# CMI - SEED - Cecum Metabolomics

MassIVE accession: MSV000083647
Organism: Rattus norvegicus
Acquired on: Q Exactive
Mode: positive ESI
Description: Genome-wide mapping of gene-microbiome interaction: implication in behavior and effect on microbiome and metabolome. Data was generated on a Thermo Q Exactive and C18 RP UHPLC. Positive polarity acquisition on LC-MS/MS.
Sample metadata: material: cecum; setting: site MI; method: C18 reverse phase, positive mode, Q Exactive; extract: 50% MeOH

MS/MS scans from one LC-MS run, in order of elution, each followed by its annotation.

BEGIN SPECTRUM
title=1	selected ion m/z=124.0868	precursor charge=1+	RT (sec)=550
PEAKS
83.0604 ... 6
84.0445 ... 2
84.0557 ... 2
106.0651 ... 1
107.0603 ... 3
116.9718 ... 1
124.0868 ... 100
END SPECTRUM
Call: Ion formula C6H10N3+; adduct and structure open. Estimated probability 1.00.
Assigned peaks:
- 124.0868 C6H10N3+ (precursor)
- 107.0603 C6H7N2+
- 84.0557 C3H6N3+
- 83.0604 C4H7N2+

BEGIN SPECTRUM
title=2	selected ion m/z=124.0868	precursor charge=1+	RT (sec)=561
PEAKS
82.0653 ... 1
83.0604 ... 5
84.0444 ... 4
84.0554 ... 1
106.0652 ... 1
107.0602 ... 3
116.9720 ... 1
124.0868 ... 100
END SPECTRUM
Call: Ion formula C6H10N3+; adduct and structure open. Estimated probability 1.00.
Assigned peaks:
- 124.0868 C6H10N3+ (precursor)
- 107.0602 C6H7N2+
- 84.0554 C3H6N3+
- 83.0604 C4H7N2+
- 82.0653 C5H8N+

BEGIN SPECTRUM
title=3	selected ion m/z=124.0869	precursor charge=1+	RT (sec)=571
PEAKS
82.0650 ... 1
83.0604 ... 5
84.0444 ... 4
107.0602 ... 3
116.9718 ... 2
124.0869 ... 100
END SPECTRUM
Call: Ion formula C6H10N3+; adduct and structure open. Estimated probability 1.00.
Assigned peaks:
- 124.0869 C6H10N3+ (precursor)
- 107.0602 C6H7N2+
- 83.0604 C4H7N2+
- 82.0650 C5H8N+

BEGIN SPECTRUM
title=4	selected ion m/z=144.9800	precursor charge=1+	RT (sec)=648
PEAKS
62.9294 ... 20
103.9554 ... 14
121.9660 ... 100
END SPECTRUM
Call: Not annotated.

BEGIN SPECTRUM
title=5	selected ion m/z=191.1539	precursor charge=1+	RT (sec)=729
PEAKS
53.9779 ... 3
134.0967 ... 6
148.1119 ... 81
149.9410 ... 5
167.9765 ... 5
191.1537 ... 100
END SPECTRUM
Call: Ion C12H19N2+, likely [M+H]+ of C12H18N2; structure open. Estimated probability 0.91.
Assigned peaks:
- 191.1537 C12H19N2+ (precursor)
- 148.1119 C10H14N+
- 134.0967 C9H12N+
